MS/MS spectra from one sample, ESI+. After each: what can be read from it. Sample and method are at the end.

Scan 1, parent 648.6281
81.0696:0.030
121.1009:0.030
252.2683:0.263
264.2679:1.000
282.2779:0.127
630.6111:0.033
Level 3: Cer 18:1;O2/24:1 | C42H81NO3 | [M+H]+. RT 13.8 min.

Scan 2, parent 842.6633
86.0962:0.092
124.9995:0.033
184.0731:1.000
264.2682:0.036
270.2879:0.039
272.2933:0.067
C48H93NO8P+; most likely C48H92NO8P as [M+H]+. No structure assigned. Class: Glycerophospholipids. RT 13.8 min.

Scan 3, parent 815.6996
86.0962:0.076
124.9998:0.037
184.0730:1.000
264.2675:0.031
Level 3: SM 42:1;O2 | C47H95N2O6P | [M+H]+. RT 13.8 min.

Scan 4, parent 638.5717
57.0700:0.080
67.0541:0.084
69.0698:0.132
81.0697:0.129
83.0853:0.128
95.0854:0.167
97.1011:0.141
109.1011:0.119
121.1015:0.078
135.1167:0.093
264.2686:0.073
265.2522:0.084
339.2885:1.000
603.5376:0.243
Lipid: DG 18:1_18:1 (C39H72O5, [M+NH4]+). RT 13.9 min.

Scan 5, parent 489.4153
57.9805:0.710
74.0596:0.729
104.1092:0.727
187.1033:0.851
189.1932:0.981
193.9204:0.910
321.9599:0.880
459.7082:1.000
No confident match or formula. RT 14.0 min.

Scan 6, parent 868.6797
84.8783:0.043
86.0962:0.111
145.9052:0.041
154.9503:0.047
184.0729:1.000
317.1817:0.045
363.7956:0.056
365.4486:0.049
Fragments are those of a phosphatidylcholine. Mass fits PC 42:3, C50H94NO8P, as [M+H]+. RT 14.0 min.

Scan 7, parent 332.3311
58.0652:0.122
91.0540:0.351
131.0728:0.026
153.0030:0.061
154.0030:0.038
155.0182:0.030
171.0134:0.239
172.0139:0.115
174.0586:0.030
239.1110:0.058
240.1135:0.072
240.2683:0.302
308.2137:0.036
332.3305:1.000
[M]+ of C23H42N: Benzyl-dimethyl-tetradecylammonium, CCCCCCCCCCCCCC[N+](C)(C)Cc1ccccc1, or an isomer much like it. Class: Benzene and substituted derivatives. RT 14.0 min.
Candidates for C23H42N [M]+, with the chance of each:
0.48 Benzyl-dimethyl-tetradecylammonium, CCCCCCCCCCCCCC[N+](C)(C)Cc1ccccc1
0.52 not listed

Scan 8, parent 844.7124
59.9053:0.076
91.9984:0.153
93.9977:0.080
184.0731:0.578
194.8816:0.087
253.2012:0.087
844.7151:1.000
Lipid: PC O-41:1 (C49H98NO7P, [M+H]+). RT 14.0 min.

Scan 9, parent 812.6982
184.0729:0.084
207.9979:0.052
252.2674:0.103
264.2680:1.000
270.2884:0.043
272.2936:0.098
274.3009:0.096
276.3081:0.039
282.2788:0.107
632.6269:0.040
[M+H]+ of HexCer 18:1;O2/24:0, C48H93NO8 (rule-based lipid annotation). RT 14.1 min.

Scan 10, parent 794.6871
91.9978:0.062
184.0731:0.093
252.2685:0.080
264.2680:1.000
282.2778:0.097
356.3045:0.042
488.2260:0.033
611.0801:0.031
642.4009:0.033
C48H92NO7+; most likely C48H93NO8 as [M+H-H2O]+. No structure assigned. RT 14.1 min.

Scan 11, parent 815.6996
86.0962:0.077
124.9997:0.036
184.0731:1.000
Lipid: SM 42:1;O2 (C47H95N2O6P, [M+H]+). RT 14.2 min.

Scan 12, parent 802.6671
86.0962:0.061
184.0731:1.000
Level 3: PC O-38:1 | C46H92NO7P | [M+H]+. RT 14.2 min.

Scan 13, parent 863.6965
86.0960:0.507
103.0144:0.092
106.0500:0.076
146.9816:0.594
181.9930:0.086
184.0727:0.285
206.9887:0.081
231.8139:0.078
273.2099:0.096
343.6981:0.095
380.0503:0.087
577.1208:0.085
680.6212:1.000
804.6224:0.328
C49H97N2NaO6P+; most likely C49H97N2O6P as [M+Na]+. No structure assigned. Class: Sphingolipids. RT 14.2 min.

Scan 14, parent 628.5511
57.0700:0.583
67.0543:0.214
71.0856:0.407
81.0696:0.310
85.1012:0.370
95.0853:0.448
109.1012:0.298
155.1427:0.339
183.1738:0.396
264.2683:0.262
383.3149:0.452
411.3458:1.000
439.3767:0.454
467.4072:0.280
Ion formula C37H74NO6+; adduct and structure open. Class: Glycerolipids. RT 14.3 min.

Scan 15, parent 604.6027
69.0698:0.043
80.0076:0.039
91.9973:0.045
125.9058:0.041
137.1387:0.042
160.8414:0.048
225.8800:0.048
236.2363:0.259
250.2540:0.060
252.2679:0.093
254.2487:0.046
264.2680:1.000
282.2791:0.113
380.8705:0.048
Fragments are those of a ceramide. Mass fits Cer 18:1;O2/22:0, C40H79NO3, as [M+H-H2O]+. RT 14.3 min.

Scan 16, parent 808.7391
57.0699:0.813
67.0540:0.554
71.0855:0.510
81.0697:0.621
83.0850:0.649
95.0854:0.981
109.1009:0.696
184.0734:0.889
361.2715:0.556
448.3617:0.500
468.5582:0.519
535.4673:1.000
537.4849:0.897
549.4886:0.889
Formula only (level 4): ion C50H98NO6+; adduct uncertain. RT 14.3 min.

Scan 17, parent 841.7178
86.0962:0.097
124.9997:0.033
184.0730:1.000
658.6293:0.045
[M+H]+ of SM 44:2;O2, C49H97N2O6P (rule-based lipid annotation). RT 14.4 min.

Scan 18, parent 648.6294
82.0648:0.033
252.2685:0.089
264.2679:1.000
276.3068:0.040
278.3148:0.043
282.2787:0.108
Fragments are those of a ceramide. Mass fits Cer 18:1;O2/24:1, C42H81NO3, as [M+H]+. RT 14.4 min.

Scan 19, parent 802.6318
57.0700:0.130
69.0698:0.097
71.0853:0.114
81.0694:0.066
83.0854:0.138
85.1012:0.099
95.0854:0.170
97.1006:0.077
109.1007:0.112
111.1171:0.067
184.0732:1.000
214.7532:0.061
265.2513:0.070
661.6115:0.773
Ion formula C45H89NO8P+; adduct and structure open. Class: Glycerophospholipids. RT 14.4 min.

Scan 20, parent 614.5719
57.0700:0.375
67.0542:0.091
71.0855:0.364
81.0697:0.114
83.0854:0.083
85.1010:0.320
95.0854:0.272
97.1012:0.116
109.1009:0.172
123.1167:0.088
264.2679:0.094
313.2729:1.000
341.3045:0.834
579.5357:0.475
Level 3: DG 16:0_18:0 | C37H72O5 | [M+NH4]+. RT 14.4 min.

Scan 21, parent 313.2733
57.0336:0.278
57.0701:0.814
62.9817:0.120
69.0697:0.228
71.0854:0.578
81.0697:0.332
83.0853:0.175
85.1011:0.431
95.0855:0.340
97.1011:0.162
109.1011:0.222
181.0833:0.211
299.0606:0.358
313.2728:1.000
Ion formula C19H37O3+; adduct and structure open. Class: Glycerolipids. Co-elutes with scan 20, which gives this ion as a fragment: possibly formed in the source. RT 14.4 min.

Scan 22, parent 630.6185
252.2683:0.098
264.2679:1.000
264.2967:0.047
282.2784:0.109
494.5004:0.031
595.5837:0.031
Head-group and chain ions give ceramide: Cer 18:1;O2/24:1, C42H81NO3, [M+H-H2O]+. Double-bond positions are not determined. RT 14.4 min.

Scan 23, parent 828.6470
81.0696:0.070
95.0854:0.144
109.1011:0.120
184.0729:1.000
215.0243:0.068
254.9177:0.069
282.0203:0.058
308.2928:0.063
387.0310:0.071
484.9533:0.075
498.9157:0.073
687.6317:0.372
Ion formula C47H91NO8P+; adduct and structure open. Class: Glycerophospholipids. RT 14.5 min.

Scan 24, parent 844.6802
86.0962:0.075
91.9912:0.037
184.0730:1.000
C48H95NO8P+; most likely C48H94NO8P as [M+H]+. No structure assigned. Class: Glycerophospholipids. RT 14.6 min.

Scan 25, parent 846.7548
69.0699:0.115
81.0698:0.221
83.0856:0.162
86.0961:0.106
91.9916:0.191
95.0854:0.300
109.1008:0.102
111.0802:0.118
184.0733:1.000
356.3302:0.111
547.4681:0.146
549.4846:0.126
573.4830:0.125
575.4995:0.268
Level 4: C53H100NO6+. RT 14.6 min.

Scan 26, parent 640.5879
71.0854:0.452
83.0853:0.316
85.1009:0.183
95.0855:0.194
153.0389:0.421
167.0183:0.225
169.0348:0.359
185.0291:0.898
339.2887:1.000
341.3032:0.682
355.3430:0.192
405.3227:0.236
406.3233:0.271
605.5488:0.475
Head-group and chain ions give diacylglycerol: DG 18:0_18:1, C39H74O5, [M+NH4]+. RT 14.6 min.

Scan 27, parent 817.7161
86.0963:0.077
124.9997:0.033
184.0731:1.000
[M+H]+ of SM 42:0;O2, C47H97N2O6P (rule-based lipid annotation). RT 14.6 min.

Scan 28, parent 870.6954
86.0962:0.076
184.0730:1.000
C50H97NO8P+; most likely C50H96NO8P as [M+H]+. No structure assigned. Class: Glycerophospholipids. RT 14.7 min.

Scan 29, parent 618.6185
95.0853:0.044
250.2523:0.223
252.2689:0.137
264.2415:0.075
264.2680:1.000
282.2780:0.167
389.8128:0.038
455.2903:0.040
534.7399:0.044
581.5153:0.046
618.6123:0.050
ceramide; Cer 18:1;O2/23:0; C41H81NO3; [M+H-H2O]+. RT 14.8 min.

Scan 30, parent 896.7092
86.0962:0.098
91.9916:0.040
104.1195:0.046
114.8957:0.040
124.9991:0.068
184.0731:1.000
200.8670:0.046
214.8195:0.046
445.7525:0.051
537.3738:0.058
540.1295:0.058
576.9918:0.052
PC 44:3, C52H98NO8P, [M+H]+; phosphatidylcholine by its class-specific fragments. RT 14.8 min.

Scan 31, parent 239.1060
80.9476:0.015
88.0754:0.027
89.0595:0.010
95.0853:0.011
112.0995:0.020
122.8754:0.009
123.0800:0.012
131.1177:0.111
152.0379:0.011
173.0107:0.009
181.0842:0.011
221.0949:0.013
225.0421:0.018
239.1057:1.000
C8H18N2O4S, seen as [M+H]+; assigned to 4-(2-Hydroxyethyl)-1-piperazineethanesulfonic acid, O=S(=O)(O)CCN1CCN(CCO)CC1. Class: Diazinanes. RT 15.0 min.
Candidates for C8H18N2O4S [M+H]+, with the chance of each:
0.96 4-(2-Hydroxyethyl)-1-piperazineethanesulfonic acid, O=S(=O)(O)CCN1CCN(CCO)CC1
0.04 not listed

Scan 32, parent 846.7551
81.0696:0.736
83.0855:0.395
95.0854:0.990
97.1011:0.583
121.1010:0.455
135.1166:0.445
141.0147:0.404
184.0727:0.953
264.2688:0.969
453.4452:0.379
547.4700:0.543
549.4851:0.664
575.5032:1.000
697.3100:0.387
The ion is best explained as C53H100NO6+. RT 15.1 min.

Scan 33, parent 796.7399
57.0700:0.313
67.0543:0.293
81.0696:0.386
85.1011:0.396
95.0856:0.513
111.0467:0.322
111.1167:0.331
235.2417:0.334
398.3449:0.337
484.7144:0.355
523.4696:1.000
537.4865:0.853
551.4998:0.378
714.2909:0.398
[M+NH4]+ of TG 46:0, C49H94O6 (rule-based lipid annotation). Sum composition; the individual chains are not resolved. RT 15.1 min.

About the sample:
Organism: Homo sapiens
Instrument: Thermo Q Exactive Orbitrap
Preparation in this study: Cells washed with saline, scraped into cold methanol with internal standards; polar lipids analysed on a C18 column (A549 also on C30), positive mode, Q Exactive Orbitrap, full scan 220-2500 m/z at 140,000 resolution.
Strain: A549
Material: lung cancer cells
Time: 24 hours
Genotype: wild type
Method: reversed phase C18, positive mode
Project: Compare lipid homeostasis in two distinct non-small cell lung cancer cell lines
